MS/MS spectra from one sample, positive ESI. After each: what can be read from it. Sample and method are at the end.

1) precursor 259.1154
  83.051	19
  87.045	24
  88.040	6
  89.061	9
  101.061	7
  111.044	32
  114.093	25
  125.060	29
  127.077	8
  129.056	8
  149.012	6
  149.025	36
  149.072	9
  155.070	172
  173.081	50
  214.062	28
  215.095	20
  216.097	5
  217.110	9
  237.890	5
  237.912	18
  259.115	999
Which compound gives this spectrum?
Ion C10H20NaO6+, likely [M+Na]+ of C10H20O6; structure open. Class: Carboxylic acids and derivatives. Another ion of the same compound would help confirm this. (p = 0.92). Eluted at 121 s.

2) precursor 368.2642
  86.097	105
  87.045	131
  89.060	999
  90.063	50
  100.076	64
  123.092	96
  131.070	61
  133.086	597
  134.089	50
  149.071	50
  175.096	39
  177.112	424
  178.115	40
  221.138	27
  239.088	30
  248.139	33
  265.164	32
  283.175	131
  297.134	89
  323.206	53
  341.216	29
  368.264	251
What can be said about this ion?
Composition C17H38NO7+; not identified further. Another ion of the same compound would help confirm this. (p = 0.93). Eluted at 173 s.

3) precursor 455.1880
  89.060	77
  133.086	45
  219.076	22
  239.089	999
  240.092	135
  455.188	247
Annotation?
Composition C20H32NaO10+; not identified further. Class: Carboxylic acids and derivatives. Another ion of the same compound would help confirm this. (p = 0.93). Eluted at 187 s.

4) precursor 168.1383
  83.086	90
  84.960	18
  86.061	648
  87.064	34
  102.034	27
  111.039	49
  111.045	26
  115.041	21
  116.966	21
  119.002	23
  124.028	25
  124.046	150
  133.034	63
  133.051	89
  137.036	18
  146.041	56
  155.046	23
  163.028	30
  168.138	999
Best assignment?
Main product ions: 86.061 C4H8NO+, 83.086 C6H11+. Ion C10H18NO+, likely [M+H]+ of C10H17NO; structure open. (p = 0.94). Eluted at 192 s.
Candidates for C10H17NO [M+H]+, with the chance of each: 34% 1-Cyclohexylpyrrolidin-2-one, O=C1CCCN1C1CCCCC1 | 66% not listed

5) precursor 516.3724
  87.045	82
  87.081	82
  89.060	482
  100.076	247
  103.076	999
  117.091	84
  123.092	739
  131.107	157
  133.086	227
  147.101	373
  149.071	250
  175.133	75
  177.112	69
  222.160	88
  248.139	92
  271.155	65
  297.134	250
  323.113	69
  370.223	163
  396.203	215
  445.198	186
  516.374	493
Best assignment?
Composition C24H54NO10+; not identified further. Class: Organooxygen compounds. (p = 0.91). Eluted at 216 s.

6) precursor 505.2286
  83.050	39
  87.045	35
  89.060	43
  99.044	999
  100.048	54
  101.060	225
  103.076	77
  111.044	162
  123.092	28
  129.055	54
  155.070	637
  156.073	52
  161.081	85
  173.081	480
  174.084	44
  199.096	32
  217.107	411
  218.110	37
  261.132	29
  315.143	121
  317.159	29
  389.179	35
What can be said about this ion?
Fragments: 217.107 C10H17O5+, 173.081 C8H13O4+, 101.060 C5H9O2+, 99.044 C5H7O2+. Composition C23H37O12+; not identified further. Class: Carboxylic acids and derivatives. (p = 0.96). Eluted at 261 s.

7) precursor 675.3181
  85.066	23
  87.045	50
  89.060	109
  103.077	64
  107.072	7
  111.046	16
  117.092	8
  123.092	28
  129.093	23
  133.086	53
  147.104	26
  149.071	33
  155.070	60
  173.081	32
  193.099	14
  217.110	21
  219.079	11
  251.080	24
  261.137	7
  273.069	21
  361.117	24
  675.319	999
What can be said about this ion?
Composition C30H52NaO15+; not identified further. Another ion of the same compound would help confirm this. (p = 0.92). Eluted at 264 s.

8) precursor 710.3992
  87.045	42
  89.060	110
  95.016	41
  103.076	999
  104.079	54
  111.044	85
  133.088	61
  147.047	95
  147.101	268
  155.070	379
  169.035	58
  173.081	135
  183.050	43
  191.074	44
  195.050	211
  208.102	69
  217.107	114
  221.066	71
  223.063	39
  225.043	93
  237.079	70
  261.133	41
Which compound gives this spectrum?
Fragments: 173.081 C9H9N4+, 147.047 C4H5F2N4+, 111.044 C6H7O2+, 103.076 C5H11O2+, 87.045 C4H7O2+. Best formula C41H49F2N7O2 as [M+H]+; not identified further. Eluted at 360 s.

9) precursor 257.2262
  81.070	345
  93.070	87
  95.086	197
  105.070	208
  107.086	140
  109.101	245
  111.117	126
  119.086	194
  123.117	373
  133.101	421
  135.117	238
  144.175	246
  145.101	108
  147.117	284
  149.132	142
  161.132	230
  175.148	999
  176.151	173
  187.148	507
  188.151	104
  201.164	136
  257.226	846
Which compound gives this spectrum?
Composition C19H29+; not identified further. (p = 1.00). Eluted at 446 s.

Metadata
Species: Homo sapiens
Acquired on: Q Exactive
Preparation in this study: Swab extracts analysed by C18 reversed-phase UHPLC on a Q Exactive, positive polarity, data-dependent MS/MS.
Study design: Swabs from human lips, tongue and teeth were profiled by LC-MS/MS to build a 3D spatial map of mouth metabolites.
Method: C18 RP-UHPLC, Q Exactive, positive mode
Material: mouth swab
Dataset: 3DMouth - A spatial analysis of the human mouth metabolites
Keywords: Human, Swab, Mouth, Teeth
